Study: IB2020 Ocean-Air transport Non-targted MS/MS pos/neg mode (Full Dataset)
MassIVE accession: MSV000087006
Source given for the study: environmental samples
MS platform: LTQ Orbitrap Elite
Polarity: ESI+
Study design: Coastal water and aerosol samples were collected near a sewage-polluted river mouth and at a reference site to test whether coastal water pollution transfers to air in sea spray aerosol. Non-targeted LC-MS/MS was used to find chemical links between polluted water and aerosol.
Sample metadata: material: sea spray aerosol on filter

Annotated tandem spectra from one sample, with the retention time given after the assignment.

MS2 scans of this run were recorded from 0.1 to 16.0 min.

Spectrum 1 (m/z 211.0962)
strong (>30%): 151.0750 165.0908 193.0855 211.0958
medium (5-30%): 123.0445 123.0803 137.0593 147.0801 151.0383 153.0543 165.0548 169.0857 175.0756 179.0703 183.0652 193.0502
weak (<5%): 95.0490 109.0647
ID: Ion C11H15O4+, likely [M+H]+ of C11H14O4; structure open. Confidence 0.87. Observed at 2.9 min.
Fragment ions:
- 95.0490: C6H7O+
- 109.0647: C7H9O+
- 123.0445: C7H7O2+ (C4H8O2 lost)
- 123.0803: C8H11O+ (C3H4O3 lost)
- 137.0593: C8H9O2+ (C3H6O2 lost)
- 147.0801: C10H11O+ (CH2O2 + H2O lost)
- 151.0383: C8H7O3+ (C3H8O lost)
- 151.0750: C9H11O2+ (C2H4O2 lost)
- 153.0543: C8H9O3+ (C3H6O lost)
- 165.0548: C9H9O3+ (C2H6O lost)
- 165.0908: C10H13O2+ (CH2O2 lost)
- 169.0857: C9H13O3+ (C2H2O lost)
- 175.0756: C11H11O2+ (2 H2O lost)
- 179.0703: C10H11O3+ (CH4O lost)
- 183.0652: C9H11O4+ (C2H4 lost)
- 193.0855: C11H13O3+ (H2O lost)
- 211.0958: C11H15O4+ (precursor)

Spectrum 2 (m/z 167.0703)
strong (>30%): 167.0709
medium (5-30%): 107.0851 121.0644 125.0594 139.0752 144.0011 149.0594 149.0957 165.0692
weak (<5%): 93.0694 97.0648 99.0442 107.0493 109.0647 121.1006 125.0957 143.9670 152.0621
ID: The ion is C9H11O3+. Confidence 1.00. Observed at 0.7 min.
Fragment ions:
- 93.0694: C7H9+ (C2H2O3 lost)
- 97.0648: C6H9O+ (C3H2O2 lost)
- 99.0442: C5H7O2+ (C4H4O lost)
- 107.0493: C7H7O+ (C2H4O2 lost)
- 109.0647: C7H9O+ (C2H2O2 lost)
- 121.0644: C8H9O+ (CH2O2 lost)
- 125.0594: C7H9O2+ (C2H2O lost)
- 139.0752: C8H11O2+ (CO lost)
- 149.0594: C9H9O2+ (H2O lost)
- 167.0709: C9H11O3+ (precursor)

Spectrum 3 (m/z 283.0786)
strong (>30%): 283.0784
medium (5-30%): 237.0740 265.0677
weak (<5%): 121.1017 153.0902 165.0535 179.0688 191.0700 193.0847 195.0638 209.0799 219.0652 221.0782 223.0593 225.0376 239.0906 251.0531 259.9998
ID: Ion C11H16NaO7+, likely [M+Na]+ of C11H16O7; structure open. Confidence 0.95. Observed at 2.0 min.
Fragment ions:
- 121.1017: C9H13+
- 153.0902: C9H13O2+
- 165.0535: C9H9O3+
- 179.0688: C10H11O3+
- 191.0700: C11H11O3+ (H5NaO4 lost)
- 195.0638: C10H11O4+ (CH5NaO3 lost)
- 209.0799: C11H13O4+ (H3NaO3 lost)
- 221.0782: C10H14NaO4+ (CH2O3 lost)
- 223.0593: C11H11O5+ (H5NaO2 lost)
- 265.0677: C11H14NaO6+ (H2O lost)
- 283.0784: C11H16NaO7+ (precursor)

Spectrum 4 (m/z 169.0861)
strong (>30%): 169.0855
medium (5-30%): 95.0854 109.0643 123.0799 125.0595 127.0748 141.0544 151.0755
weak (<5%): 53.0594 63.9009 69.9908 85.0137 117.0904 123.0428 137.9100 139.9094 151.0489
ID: The ion is C9H13O3+. Confidence 0.94. Observed at 0.5 min.
Fragment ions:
- 95.0854: C7H11+ (C2H2O3 lost)
- 109.0643: C7H9O+ (C2H4O2 lost)
- 123.0428: C7H7O2+ (C2H6O lost)
- 123.0799: C8H11O+ (CH2O2 lost)
- 125.0595: C7H9O2+ (C2H4O lost)
- 127.0748: C7H11O2+ (C2H2O lost)
- 141.0544: C7H9O3+ (C2H4 lost)
- 151.0755: C9H11O2+ (H2O lost)
- 169.0855: C9H13O3+ (precursor)

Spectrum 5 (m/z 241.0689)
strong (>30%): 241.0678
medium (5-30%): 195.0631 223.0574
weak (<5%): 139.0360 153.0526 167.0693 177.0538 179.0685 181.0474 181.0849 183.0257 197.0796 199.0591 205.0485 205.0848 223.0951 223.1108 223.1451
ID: Ion C9H14NaO6+, likely [M+Na]+ of C9H14O6; structure open. Confidence 0.93. Observed at 1.8 min.
Fragment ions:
- 139.0360: C5H8NaO3+
- 153.0526: C6H10NaO3+ (C3H4O3 lost)
- 167.0693: C9H11O3+ (H3NaO3 lost)
- 181.0474: C7H10NaO4+ (C2H4O2 lost)
- 183.0257: C6H8NaO5+ (C3H6O lost)
- 195.0631: C8H12NaO4+ (CH2O2 lost)
- 199.0591: C9H11O5+ (H3NaO lost)
- 223.0574: C9H12NaO5+ (H2O lost)
- 241.0678: C9H14NaO6+ (precursor)

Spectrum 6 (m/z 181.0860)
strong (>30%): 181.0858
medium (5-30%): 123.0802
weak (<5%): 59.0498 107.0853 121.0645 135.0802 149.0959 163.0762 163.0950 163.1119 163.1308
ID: Ion C10H13O3+, likely [M+H]+ of C10H12O3; structure open. Confidence 0.94. Observed at 0.6 min.
Fragment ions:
- 59.0498: C3H7O+
- 107.0853: C8H11+ (C2H2O3 lost)
- 121.0645: C8H9O+ (C2H4O2 lost)
- 123.0802: C8H11O+ (C2H2O2 lost)
- 135.0802: C9H11O+ (CH2O2 lost)
- 181.0858: C10H13O3+ (precursor)

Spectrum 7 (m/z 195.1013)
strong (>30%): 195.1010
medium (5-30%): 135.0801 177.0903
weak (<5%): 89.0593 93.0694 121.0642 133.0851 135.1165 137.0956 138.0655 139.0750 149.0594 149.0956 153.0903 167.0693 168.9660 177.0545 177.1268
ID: The ion is C11H15O3+. Confidence 0.99. Observed at 1.1 min.
Fragment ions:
- 93.0694: C7H9+
- 121.0642: C8H9O+ (C3H6O2 lost)
- 135.0801: C9H11O+ (C2H4O2 lost)
- 137.0956: C9H13O+ (C2H2O2 lost)
- 139.0750: C8H11O2+ (C3H4O lost)
- 149.0594: C9H9O2+ (C2H6O lost)
- 149.0956: C10H13O+ (CH2O2 lost)
- 153.0903: C9H13O2+ (C2H2O lost)
- 167.0693: C9H11O3+ (C2H4 lost)
- 177.0903: C11H13O2+ (H2O lost)
- 195.1010: C11H15O3+ (precursor)

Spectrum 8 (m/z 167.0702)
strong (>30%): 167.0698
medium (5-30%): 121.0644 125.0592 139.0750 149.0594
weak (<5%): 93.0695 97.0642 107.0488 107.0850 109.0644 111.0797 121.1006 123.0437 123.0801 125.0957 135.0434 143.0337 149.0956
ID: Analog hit: 3,4-dihydroxyphenylglycol | OCC(O)c1ccc(O)c(O)c1 | [M+H-H2O]+ | delta +14.0157 | +CH2. That gives C9H11O3+. The scaffold is a hypothesis. Observed at 2.3 min.
Fragment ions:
- 93.0695: C7H9+ (C2H2O3 lost)
- 97.0642: C6H9O+ (C3H2O2 lost)
- 107.0488: C7H7O+ (C2H4O2 lost)
- 109.0644: C7H9O+ (C2H2O2 lost)
- 111.0797: C7H11O+ (C2O2 lost)
- 121.0644: C8H9O+ (CH2O2 lost)
- 123.0437: C7H7O2+ (C2H4O lost)
- 125.0592: C7H9O2+ (C2H2O lost)
- 135.0434: C8H7O2+ (CH4O lost)
- 139.0750: C8H11O2+ (CO lost)
- 149.0594: C9H9O2+ (H2O lost)
- 167.0698: C9H11O3+ (precursor)

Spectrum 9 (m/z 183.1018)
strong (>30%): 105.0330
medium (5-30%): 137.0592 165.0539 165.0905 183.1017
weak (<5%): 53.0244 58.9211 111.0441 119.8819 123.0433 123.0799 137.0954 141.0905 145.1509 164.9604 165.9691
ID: Ion C10H15O3+, likely [M+H]+ of C10H14O3; structure open. Confidence 0.96. Observed at 0.4 min.
Fragment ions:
- 105.0330: C7H5O+ (C3H10O2 lost)
- 123.0799: C8H11O+ (C2H4O2 lost)
- 137.0592: C8H9O2+ (C2H6O lost)
- 165.0905: C10H13O2+ (H2O lost)
- 183.1017: C10H15O3+ (precursor)

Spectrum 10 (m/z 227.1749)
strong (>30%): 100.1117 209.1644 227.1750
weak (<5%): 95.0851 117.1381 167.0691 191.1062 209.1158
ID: The ion is C12H23N2O2+. Confidence 1.00. Observed at 0.7 min.
Fragment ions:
- 100.1117: C6H14N+
- 209.1644: C12H21N2O+ (H2O lost)
- 227.1750: C12H23N2O2+ (precursor)

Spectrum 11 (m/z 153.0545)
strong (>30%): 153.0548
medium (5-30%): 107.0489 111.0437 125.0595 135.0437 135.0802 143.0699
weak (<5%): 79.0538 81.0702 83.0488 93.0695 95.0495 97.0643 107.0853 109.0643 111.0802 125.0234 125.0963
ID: The ion is C8H9O3+. Confidence 1.00. Observed at 1.6 min.
Fragment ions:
- 79.0538: C6H7+ (C2H2O3 lost)
- 81.0702: C6H9+ (C2O3 lost)
- 83.0488: C5H7O+ (C3H2O2 lost)
- 95.0495: C6H7O+ (C2H2O2 lost)
- 97.0643: C6H9O+ (C2O2 lost)
- 107.0489: C7H7O+ (CH2O2 lost)
- 109.0643: C7H9O+ (CO2 lost)
- 111.0437: C6H7O2+ (C2H2O lost)
- 125.0234: C6H5O3+ (C2H4 lost)
- 125.0595: C7H9O2+ (CO lost)
- 135.0437: C8H7O2+ (H2O lost)
- 153.0548: C8H9O3+ (precursor)

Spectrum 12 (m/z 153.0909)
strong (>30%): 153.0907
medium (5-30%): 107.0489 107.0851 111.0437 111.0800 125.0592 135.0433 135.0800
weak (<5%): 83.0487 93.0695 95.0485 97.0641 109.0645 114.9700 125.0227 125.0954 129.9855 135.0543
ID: The ion is C9H13O2+. Confidence 1.00. Observed at 0.8 min.
Fragment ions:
- 83.0487: C5H7O+ (C4H6O lost)
- 93.0695: C7H9+ (C2H4O2 lost)
- 95.0485: C6H7O+ (C3H6O lost)
- 97.0641: C6H9O+ (C3H4O lost)
- 107.0489: C7H7O+ (C2H6O lost)
- 107.0851: C8H11+ (CH2O2 lost)
- 109.0645: C7H9O+ (C2H4O lost)
- 111.0437: C6H7O2+ (C3H6 lost)
- 111.0800: C7H11O+ (C2H2O lost)
- 125.0592: C7H9O2+ (C2H4 lost)
- 125.0954: C8H13O+ (CO lost)
- 135.0800: C9H11O+ (H2O lost)
- 153.0907: C9H13O2+ (precursor)

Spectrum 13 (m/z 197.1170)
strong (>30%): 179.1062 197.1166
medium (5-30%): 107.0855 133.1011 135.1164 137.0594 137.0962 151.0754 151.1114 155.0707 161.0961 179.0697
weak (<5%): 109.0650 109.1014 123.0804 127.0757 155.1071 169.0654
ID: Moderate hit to Loliolide, CC1(C)CC(O)CC2(C)OC(=O)C=C12; C11H16O3 as [M+H]+. The formula is firmer than the structure. Class: Organoheterocyclic compounds / Benzofurans. Observed at 0.8 min.
Fragment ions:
- 107.0855: C8H11+ (C3H6O3 lost)
- 109.0650: C7H9O+ (C4H8O2 lost)
- 109.1014: C8H13+ (C3H4O3 lost)
- 123.0804: C8H11O+ (C3H6O2 lost)
- 133.1011: C10H13+ (CH2O2 + H2O lost)
- 135.1164: C10H15+ (CH2O3 lost)
- 137.0594: C8H9O2+ (C3H8O lost)
- 137.0962: C9H13O+ (C2H4O2 lost)
- 151.0754: C9H11O2+ (C2H6O lost)
- 151.1114: C10H15O+ (CH2O2 lost)
- 161.0961: C11H13O+ (2 H2O lost)
- 179.1062: C11H15O2+ (H2O lost)
- 197.1166: C11H17O3+ (precursor)

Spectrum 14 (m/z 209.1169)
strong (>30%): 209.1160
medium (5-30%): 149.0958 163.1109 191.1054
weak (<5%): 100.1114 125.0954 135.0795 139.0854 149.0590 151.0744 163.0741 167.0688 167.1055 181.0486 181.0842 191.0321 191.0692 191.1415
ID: The ion is C12H17O3+. Confidence 0.99. Observed at 1.1 min.
Fragment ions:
- 125.0954: C8H13O+ (C4H4O2 lost)
- 135.0795: C9H11O+ (C3H6O2 lost)
- 149.0590: C9H9O2+ (C3H8O lost)
- 149.0958: C10H13O+ (C2H4O2 lost)
- 151.0744: C9H11O2+ (C3H6O lost)
- 163.0741: C10H11O2+ (C2H6O lost)
- 163.1109: C11H15O+ (CH2O2 lost)
- 167.1055: C10H15O2+ (C2H2O lost)
- 191.1054: C12H15O2+ (H2O lost)
- 209.1160: C12H17O3+ (precursor)

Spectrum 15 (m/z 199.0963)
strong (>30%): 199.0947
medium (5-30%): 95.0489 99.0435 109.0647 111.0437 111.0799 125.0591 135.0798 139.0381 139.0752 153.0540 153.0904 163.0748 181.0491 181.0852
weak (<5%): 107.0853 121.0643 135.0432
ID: Ion C10H15O4+, likely [M+H]+ of C10H14O4; structure open. Confidence 0.83. Observed at 2.0 min.
Structure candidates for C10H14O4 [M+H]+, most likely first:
- 1-(2-methyl-5-oxooxolan-2-yl)pentane-1,4-dione, CC(=O)CCC(=O)C1(C)CCC(=O)O1 (20%)
- not listed (80%)
Fragment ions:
- 95.0489: C6H7O+
- 99.0435: C5H7O2+
- 107.0853: C8H11+ (C2H4O4 lost)
- 109.0647: C7H9O+ (C3H6O3 lost)
- 111.0437: C6H7O2+ (C4H8O2 lost)
- 111.0799: C7H11O+ (C3H4O3 lost)
- 121.0643: C8H9O+ (C2H6O3 lost)
- 125.0591: C7H9O2+ (C3H6O2 lost)
- 135.0432: C8H7O2+ (C2H8O2 lost)
- 135.0798: C9H11O+ (CH2O2 + H2O lost)
- 139.0381: C7H7O3+ (C3H8O lost)
- 139.0752: C8H11O2+ (C2H4O2 lost)
- 153.0540: C8H9O3+ (C2H6O lost)
- 153.0904: C9H13O2+ (CH2O2 lost)
- 163.0748: C10H11O2+ (2 H2O lost)
- 181.0852: C10H13O3+ (H2O lost)
- 199.0947: C10H15O4+ (precursor)

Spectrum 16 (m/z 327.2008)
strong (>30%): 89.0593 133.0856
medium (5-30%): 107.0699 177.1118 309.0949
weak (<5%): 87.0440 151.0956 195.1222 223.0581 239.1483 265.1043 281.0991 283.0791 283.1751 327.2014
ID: The ion is C14H31O8+. Confidence 1.00. Observed at 2.9 min.
Fragment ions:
- 89.0593: C4H9O2+
- 107.0699: C4H11O3+
- 133.0856: C6H13O3+
- 177.1118: C8H17O4+
- 327.2014: C14H31O8+ (precursor)

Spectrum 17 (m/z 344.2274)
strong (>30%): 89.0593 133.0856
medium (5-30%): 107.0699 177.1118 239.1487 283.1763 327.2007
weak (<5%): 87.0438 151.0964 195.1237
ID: [M+NH4]+ of C14H30O8: heptaethylene glycol, OCCOCCOCCOCCOCCOCCOCCO. Likely class: Organooxygen compounds. Confidence 0.96. Observed at 3.0 min.
Structure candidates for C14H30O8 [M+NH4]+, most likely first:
- heptaethylene glycol, OCCOCCOCCOCCOCCOCCOCCO (96%)
- not listed (4%)
Fragment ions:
- 89.0593: C4H9O2+ (piece *CCOCCO)
- 107.0699: C4H11O3+ (piece *OCCOCCO)
- 133.0856: C6H13O3+ (piece *CCOCCOCCO)
- 177.1118: C8H17O4+ (piece *CCOCCOCCOCCO)
- 239.1487: C10H23O6+ (piece *OCCOCCOCCOCCOCCO)
- 327.2007: C14H31O8+ (NH3 lost)

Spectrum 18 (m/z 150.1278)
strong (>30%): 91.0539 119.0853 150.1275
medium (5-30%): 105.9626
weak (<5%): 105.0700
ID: The ion is C10H16N+. Likely class: Benzene and substituted derivatives. Confidence 1.00. Observed at 0.7 min.
Fragment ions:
- 91.0539: C7H7+ (C3H9N lost)
- 119.0853: C9H11+ (CH5N lost)
- 150.1275: C10H16N+ (precursor)

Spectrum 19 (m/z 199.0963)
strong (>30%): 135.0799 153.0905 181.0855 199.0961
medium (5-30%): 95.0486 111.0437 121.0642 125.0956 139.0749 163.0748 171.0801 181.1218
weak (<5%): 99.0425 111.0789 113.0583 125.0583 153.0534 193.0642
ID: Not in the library, but it fragments like Terrein (CC=CC1=CC(=O)C(O)C1O) offset by +44.0262 = +C2H4O. That gives C10H14O4 ([M+H]+). The formula is firmer than the structure. Observed at 3.1 min.
Fragment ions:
- 95.0486: C6H7O+
- 111.0437: C6H7O2+ (C4H8O2 lost)
- 125.0956: C8H13O+ (C2H2O3 lost)
- 135.0799: C9H11O+ (CH2O2 + H2O lost)
- 139.0749: C8H11O2+ (C2H4O2 lost)
- 153.0905: C9H13O2+ (CH2O2 lost)
- 163.0748: C10H11O2+ (2 H2O lost)
- 181.0855: C10H13O3+ (H2O lost)
- 199.0961: C10H15O4+ (precursor)

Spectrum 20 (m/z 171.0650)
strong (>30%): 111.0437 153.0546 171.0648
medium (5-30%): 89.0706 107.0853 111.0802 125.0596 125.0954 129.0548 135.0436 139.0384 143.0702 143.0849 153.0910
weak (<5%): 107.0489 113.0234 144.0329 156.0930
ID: Ion C8H11O4+, likely [M+H]+ of C8H10O4; structure open. Confidence 0.84. Observed at 2.1 min.
Fragment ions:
- 107.0489: C7H7O+ (CH2O2 + H2O lost)
- 111.0437: C6H7O2+ (C2H4O2 lost)
- 113.0234: C5H5O3+ (C3H6O lost)
- 125.0596: C7H9O2+ (CH2O2 lost)
- 129.0548: C6H9O3+ (C2H2O lost)
- 135.0436: C8H7O2+ (2 H2O lost)
- 139.0384: C7H7O3+ (CH4O lost)
- 143.0702: C7H11O3+ (CO lost)
- 153.0546: C8H9O3+ (H2O lost)
- 171.0648: C8H11O4+ (precursor)

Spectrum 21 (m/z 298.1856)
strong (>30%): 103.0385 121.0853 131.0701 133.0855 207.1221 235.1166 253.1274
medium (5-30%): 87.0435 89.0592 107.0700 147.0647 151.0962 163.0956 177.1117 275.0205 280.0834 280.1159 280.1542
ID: Ion C12H28NO7+, likely [M+NH4]+ of C12H24O7; structure open. Likely class: Carboxylic acids and derivatives. Confidence 0.96. Observed at 2.2 min.
Structure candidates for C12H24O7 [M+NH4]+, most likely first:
- CCOC(=O)COCCOCCOCCOCCO (48%)
- not listed (52%)
Fragment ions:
- 87.0435: C4H7O2+
- 89.0592: C4H9O2+
- 103.0385: C4H7O3+
- 107.0700: C4H11O3+
- 121.0853: C5H13O3+
- 131.0701: C6H11O3+
- 133.0855: C6H13O3+
- 147.0647: C6H11O4+
- 151.0962: C6H15O4+
- 163.0956: C7H15O4+
- 177.1117: C8H17O4+
- 207.1221: C9H19O5+ (C3H9NO2 lost)
- 235.1166: C10H19O6+ (C2H9NO lost)
- 253.1274: C10H21O7+ (C2H7N lost)

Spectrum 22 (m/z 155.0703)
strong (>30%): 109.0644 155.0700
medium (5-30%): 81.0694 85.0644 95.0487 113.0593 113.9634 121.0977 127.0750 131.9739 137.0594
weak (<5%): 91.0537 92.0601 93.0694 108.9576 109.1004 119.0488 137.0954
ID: The ion is C8H11O3+. Confidence 0.99. Observed at 2.2 min.
Fragment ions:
- 81.0694: C6H9+ (C2H2O3 lost)
- 85.0644: C5H9O+ (C3H2O2 lost)
- 91.0537: C7H7+ (CH2O2 + H2O lost)
- 95.0487: C6H7O+ (C2H4O2 lost)
- 109.0644: C7H9O+ (CH2O2 lost)
- 113.0593: C6H9O2+ (C2H2O lost)
- 119.0488: C8H7O+ (2 H2O lost)
- 127.0750: C7H11O2+ (CO lost)
- 137.0594: C8H9O2+ (H2O lost)
- 155.0700: C8H11O3+ (precursor)

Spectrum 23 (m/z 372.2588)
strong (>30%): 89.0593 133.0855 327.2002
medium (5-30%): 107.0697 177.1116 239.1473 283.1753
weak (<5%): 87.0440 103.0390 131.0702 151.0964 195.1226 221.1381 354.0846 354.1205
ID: Ion C16H38NO8+, likely [M+NH4]+ of C16H34O8; structure open. Likely class: Organooxygen compounds. Confidence 0.94. Observed at 2.9 min.
Structure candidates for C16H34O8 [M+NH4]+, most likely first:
- CCOCCOCCOCCOCCOCCOCCOCCO (20%)
- not listed (80%)
Fragment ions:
- 89.0593: C4H9O2+
- 107.0697: C4H11O3+
- 133.0855: C6H13O3+
- 177.1116: C8H17O4+
- 283.1753: C12H27O7+ (C4H11NO lost)
- 327.2002: C14H31O8+ (C2H7N lost)
